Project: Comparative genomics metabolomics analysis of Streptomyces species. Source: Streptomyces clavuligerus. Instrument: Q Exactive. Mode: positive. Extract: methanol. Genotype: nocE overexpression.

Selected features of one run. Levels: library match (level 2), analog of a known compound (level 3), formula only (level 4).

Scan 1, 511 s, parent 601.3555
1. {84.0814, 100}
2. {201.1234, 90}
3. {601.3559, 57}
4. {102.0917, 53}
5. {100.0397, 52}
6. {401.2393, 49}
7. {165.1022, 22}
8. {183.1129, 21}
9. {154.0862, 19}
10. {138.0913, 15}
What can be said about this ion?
Neutral formula C27H48N6O9 ([M+H]+); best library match deferrioxamine E, SMILES O=C1CCC(=O)N(O)CCCCCNC(=O)CCC(=O)N(O)CCCCCNC(=O)CCC(=O)N(O)CCCCCN1.
Annotated peaks: m/z 601.3559 C27H49N6O9+ precursor; m/z 401.2393 C18H33N4O6+; m/z 201.1234 C9H17N2O3+; m/z 183.1129 C9H15N2O2+; m/z 165.1022 C9H13N2O+; m/z 154.0862 C8H12NO2+; m/z 138.0913 C8H12NO+; m/z 102.0917 C5H12NO+; m/z 100.0397 C4H6NO2+; m/z 84.0814 C5H10N+

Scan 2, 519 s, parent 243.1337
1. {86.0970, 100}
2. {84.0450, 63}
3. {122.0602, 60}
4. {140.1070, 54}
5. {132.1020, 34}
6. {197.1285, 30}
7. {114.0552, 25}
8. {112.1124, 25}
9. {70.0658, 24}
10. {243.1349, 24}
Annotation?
Ion formula C11H19N2O4+; adduct and structure open.
Annotated peaks: m/z 243.1349 C11H19N2O4+ precursor; m/z 197.1285 C10H17N2O2+ (loss of CH2O2); m/z 140.1070 C8H14NO+; m/z 132.1020 C6H14NO2+; m/z 122.0602 C7H8NO+; m/z 114.0552 C5H8NO2+; m/z 112.1124 C7H14N+; m/z 86.0970 C5H12N+; m/z 84.0450 C4H6NO+; m/z 70.0658 C4H8N+

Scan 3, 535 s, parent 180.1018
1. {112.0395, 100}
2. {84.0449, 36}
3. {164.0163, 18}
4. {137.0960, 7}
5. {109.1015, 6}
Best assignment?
Ion formula C10H14NO2+; adduct and structure open.
Annotated peaks: m/z 137.0960 C9H13O+ (loss of HNCO); m/z 112.0395 C5H6NO2+ (loss of C5H8); m/z 109.1015 C8H13+ (loss of C2HNO2); m/z 84.0449 C4H6NO+ (loss of C6H8O)

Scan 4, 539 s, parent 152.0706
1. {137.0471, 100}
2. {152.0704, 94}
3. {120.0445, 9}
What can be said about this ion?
Ion formula C8H10NO2+; adduct and structure open. Class: Benzene and substituted derivatives.
Annotated peaks: m/z 152.0704 C8H10NO2+ precursor; m/z 137.0471 C7H7NO2+•; m/z 120.0445 C7H6NO+ (loss of CH4O)

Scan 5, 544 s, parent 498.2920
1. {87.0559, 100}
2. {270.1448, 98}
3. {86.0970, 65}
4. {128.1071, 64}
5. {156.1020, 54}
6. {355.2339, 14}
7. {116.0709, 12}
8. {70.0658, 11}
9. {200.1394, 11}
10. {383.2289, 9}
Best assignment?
Ion C23H40N5O7+, likely [M+H]+ of C23H39N5O7; structure open.
Annotated peaks: m/z 383.2289 C18H31N4O5+; m/z 355.2339 C17H31N4O4+; m/z 270.1448 C12H20N3O4+; m/z 200.1394 C9H18N3O2+; m/z 156.1020 C8H14NO2+; m/z 128.1071 C7H14NO+; m/z 116.0709 C5H10NO2+; m/z 87.0559 C3H7N2O+; m/z 86.0970 C5H12N+; m/z 70.0658 C4H8N+

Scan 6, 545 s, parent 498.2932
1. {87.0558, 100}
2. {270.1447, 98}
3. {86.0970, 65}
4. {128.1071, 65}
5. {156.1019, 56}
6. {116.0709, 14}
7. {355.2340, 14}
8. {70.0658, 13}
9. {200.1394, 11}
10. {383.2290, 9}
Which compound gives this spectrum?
Ion C23H40N5O7+, likely [M+H]+ of C23H39N5O7; structure open.
Annotated peaks: m/z 383.2290 C18H31N4O5+; m/z 355.2340 C17H31N4O4+; m/z 270.1447 C12H20N3O4+; m/z 200.1394 C9H18N3O2+; m/z 156.1019 C8H14NO2+; m/z 128.1071 C7H14NO+; m/z 116.0709 C5H10NO2+; m/z 87.0558 C3H7N2O+; m/z 86.0970 C5H12N+; m/z 70.0658 C4H8N+

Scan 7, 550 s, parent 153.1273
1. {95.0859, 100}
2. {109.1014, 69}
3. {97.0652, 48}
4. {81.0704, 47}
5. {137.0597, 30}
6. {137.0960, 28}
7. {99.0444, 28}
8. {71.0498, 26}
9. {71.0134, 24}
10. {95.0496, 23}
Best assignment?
Ion formula C10H17O+; adduct and structure open.
Annotated peaks: m/z 137.0960 C9H13O+ (loss of CH4); m/z 109.1014 C8H13+ (loss of C2H4O); m/z 97.0652 C6H9O+ (loss of C4H8); m/z 95.0859 C7H11+ (loss of C3H6O); m/z 95.0496 C6H7O+ (loss of C4H10); m/z 81.0704 C6H9+ (loss of C4H8O); m/z 71.0498 C4H7O+ (loss of C6H10)

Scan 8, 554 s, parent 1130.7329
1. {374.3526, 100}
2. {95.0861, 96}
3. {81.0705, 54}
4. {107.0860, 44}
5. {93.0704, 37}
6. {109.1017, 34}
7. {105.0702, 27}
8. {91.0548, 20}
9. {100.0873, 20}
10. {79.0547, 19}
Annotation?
Ion formula C58H104N3O18+; adduct and structure open.
Annotated peaks: m/z 374.3526 C24H44N3+; m/z 109.1017 C8H13+; m/z 107.0860 C8H11+; m/z 105.0702 C8H9+; m/z 100.0873 C4H10N3+; m/z 95.0861 C7H11+; m/z 93.0704 C7H9+; m/z 91.0548 C7H7+; m/z 81.0705 C6H9+; m/z 79.0547 C6H7+

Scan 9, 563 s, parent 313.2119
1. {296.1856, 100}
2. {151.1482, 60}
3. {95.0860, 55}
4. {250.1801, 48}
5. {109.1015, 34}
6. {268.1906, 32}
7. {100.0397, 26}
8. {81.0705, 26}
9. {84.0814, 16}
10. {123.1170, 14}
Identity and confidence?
Ion formula C16H29N2O4+; adduct and structure open.
Annotated peaks: m/z 296.1856 C16H26NO4+ (loss of NH3); m/z 268.1906 C15H26NO3+ (loss of CH3NO); m/z 250.1801 C15H24NO2+ (loss of CH5NO2); m/z 151.1482 C11H19+; m/z 123.1170 C9H15+; m/z 109.1015 C8H13+; m/z 100.0397 C4H6NO2+; m/z 95.0860 C7H11+; m/z 84.0814 C5H10N+; m/z 81.0705 C6H9+

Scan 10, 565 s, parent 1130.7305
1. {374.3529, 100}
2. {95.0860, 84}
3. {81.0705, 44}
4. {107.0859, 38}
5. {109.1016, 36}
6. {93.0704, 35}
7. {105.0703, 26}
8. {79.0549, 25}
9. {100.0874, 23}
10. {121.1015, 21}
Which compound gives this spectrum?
Ion formula C58H104N3O18+; adduct and structure open.
Annotated peaks: m/z 374.3529 C24H44N3+; m/z 121.1015 C9H13+; m/z 109.1016 C8H13+; m/z 107.0859 C8H11+; m/z 105.0703 C8H9+; m/z 100.0874 C4H10N3+; m/z 95.0860 C7H11+; m/z 93.0704 C7H9+; m/z 81.0705 C6H9+; m/z 79.0549 C6H7+

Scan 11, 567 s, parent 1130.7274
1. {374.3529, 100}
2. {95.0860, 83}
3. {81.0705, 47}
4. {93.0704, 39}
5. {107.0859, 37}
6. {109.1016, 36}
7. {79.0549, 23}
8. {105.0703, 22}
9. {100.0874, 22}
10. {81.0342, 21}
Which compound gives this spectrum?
Ion C58H104N3O18+, likely [M+H]+ of C58H103N3O18; structure open. Class: Macrolides and analogues.
Annotated peaks: m/z 374.3529 C24H44N3+; m/z 109.1016 C8H13+; m/z 107.0859 C8H11+; m/z 105.0703 C8H9+; m/z 100.0874 C4H10N3+; m/z 95.0860 C7H11+; m/z 93.0704 C7H9+; m/z 81.0705 C6H9+; m/z 81.0342 C5H5O+; m/z 79.0549 C6H7+

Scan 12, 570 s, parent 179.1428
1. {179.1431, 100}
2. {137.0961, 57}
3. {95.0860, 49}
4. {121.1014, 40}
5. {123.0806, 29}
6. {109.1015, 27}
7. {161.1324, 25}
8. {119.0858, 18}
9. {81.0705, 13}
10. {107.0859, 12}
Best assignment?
Ion formula C12H19O+; adduct and structure open.
Annotated peaks: m/z 179.1431 C12H19O+ precursor; m/z 161.1324 C12H17+ (loss of H2O); m/z 137.0961 C9H13O+ (loss of C3H6); m/z 123.0806 C8H11O+ (loss of C4H8); m/z 121.1014 C9H13+ (loss of C3H6O); m/z 119.0858 C9H11+ (loss of C3H8O); m/z 109.1015 C8H13+ (loss of C4H6O); m/z 107.0859 C8H11+ (loss of C4H8O); m/z 95.0860 C7H11+ (loss of C5H8O); m/z 81.0705 C6H9+ (loss of C6H10O)

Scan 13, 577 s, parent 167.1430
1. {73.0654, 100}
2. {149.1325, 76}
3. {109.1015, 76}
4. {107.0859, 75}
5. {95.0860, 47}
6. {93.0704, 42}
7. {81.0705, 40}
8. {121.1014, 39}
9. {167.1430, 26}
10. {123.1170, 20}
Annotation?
Ion formula C11H19O+; adduct and structure open.
Annotated peaks: m/z 167.1430 C11H19O+ precursor; m/z 149.1325 C11H17+ (loss of H2O); m/z 123.1170 C9H15+ (loss of C2H4O); m/z 121.1014 C9H13+ (loss of C2H6O); m/z 109.1015 C8H13+ (loss of C3H6O); m/z 107.0859 C8H11+ (loss of C3H8O); m/z 95.0860 C7H11+ (loss of C4H8O); m/z 93.0704 C7H9+ (loss of C4H10O); m/z 81.0705 C6H9+ (loss of C5H10O); m/z 73.0654 C4H9O+ (loss of C7H10)

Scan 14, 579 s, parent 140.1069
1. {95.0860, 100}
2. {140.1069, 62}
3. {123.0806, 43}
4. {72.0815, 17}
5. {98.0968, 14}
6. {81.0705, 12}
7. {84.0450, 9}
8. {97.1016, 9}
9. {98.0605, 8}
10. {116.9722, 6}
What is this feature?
Ion formula C8H14NO+; adduct and structure open.
Annotated peaks: m/z 140.1069 C8H14NO+ precursor; m/z 123.0806 C8H11O+ (loss of NH3); m/z 98.0968 C6H12N+ (loss of C2H2O); m/z 98.0605 C5H8NO+ (loss of C3H6); m/z 97.1016 C7H13+ (loss of HNCO); m/z 95.0860 C7H11+ (loss of CH3NO); m/z 84.0450 C4H6NO+ (loss of C4H8); m/z 81.0705 C6H9+ (loss of C2H5NO); m/z 72.0815 C4H10N+ (loss of C4H4O)

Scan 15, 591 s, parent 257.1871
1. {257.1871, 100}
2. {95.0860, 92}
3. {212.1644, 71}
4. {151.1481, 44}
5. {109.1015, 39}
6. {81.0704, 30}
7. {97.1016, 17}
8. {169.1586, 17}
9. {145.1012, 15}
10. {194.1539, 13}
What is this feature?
Ion C13H25N2O3+, likely [M+H]+ of C13H24N2O3; structure open.
Annotated peaks: m/z 257.1871 C13H25N2O3+ precursor; m/z 212.1644 C12H22NO2+ (loss of CH3NO); m/z 194.1539 C12H20NO+ (loss of CH5NO2); m/z 169.1586 C11H21O+ (loss of C2H4N2O2); m/z 151.1481 C11H19+; m/z 145.1012 C11H13+; m/z 109.1015 C8H13+; m/z 97.1016 C7H13+; m/z 95.0860 C7H11+; m/z 81.0704 C6H9+

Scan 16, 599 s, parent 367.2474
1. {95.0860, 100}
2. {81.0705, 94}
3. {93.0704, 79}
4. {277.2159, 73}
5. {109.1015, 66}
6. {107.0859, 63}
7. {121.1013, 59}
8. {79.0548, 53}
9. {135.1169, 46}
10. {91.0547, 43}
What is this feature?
Ion formula C21H35O5+; adduct and structure open.
Annotated peaks: m/z 277.2159 C18H29O2+ (loss of C3H6O3); m/z 135.1169 C10H15+; m/z 121.1013 C9H13+; m/z 109.1015 C8H13+; m/z 107.0859 C8H11+; m/z 95.0860 C7H11+; m/z 93.0704 C7H9+; m/z 91.0547 C7H7+; m/z 81.0705 C6H9+; m/z 79.0548 C6H7+

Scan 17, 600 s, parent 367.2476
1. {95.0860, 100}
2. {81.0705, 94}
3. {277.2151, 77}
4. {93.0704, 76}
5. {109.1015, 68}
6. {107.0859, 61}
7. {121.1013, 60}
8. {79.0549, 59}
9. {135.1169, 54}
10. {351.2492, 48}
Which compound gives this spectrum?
Ion formula C21H35O5+; adduct and structure open.
Annotated peaks: m/z 135.1169 C10H15+; m/z 121.1013 C9H13+; m/z 109.1015 C8H13+; m/z 107.0859 C8H11+; m/z 95.0860 C7H11+; m/z 93.0704 C7H9+; m/z 81.0705 C6H9+; m/z 79.0549 C6H7+

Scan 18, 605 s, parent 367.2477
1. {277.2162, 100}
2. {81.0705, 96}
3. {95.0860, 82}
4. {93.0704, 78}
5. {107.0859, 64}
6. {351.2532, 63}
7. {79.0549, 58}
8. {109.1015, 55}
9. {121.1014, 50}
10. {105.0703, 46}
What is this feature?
Ion formula C21H35O5+; adduct and structure open.
Annotated peaks: m/z 277.2162 C18H29O2+ (loss of C3H6O3); m/z 121.1014 C9H13+; m/z 109.1015 C8H13+; m/z 107.0859 C8H11+; m/z 105.0703 C8H9+; m/z 95.0860 C7H11+; m/z 93.0704 C7H9+; m/z 81.0705 C6H9+; m/z 79.0549 C6H7+

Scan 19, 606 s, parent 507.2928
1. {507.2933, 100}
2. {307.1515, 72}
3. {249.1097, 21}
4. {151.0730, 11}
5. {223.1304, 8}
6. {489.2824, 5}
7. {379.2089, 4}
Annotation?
Ion C26H44NaO8+, likely [M+Na]+ of C26H44O8; structure open.
Annotated peaks: m/z 507.2933 C26H44NaO8+ precursor; m/z 489.2824 C26H42NaO7+ (loss of H2O); m/z 379.2089 C19H32NaO6+; m/z 307.1515 C15H24NaO5+; m/z 249.1097 C12H18NaO4+; m/z 223.1304 C11H20NaO3+; m/z 151.0730 C7H12NaO2+

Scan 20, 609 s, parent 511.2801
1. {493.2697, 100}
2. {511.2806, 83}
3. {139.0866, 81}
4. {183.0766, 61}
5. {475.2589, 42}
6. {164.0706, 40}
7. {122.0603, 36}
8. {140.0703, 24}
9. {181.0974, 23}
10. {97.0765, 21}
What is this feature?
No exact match. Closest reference: a known compound, CC(=O)C1C(C)CC2C1C=CC1C3CC=CC(=O)NCCCc4[nH]c(O)c(c4O)C(=O)C=CC3CC12 ([M+H]+ 493.2697), shifted by +18.0106 (+H2O). (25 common, 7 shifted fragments) That gives C29H39N2O6+. Probably water added: a hydrated form, or a less dehydrated ion of the same compound; the site is not known. Treat the relationship as a lead only.
Annotated peaks: m/z 511.2806 C29H39N2O6+ precursor; m/z 493.2697 C29H37N2O5+ (loss of H2O); m/z 475.2589 C29H35N2O4+ (loss of 2 H2O); m/z 183.0766 C8H11N2O3+; m/z 181.0974 C9H13N2O2+; m/z 164.0706 C9H10NO2+; m/z 140.0703 C7H10NO2+; m/z 139.0866 C7H11N2O+; m/z 122.0603 C7H8NO+; m/z 97.0765 C5H9N2+
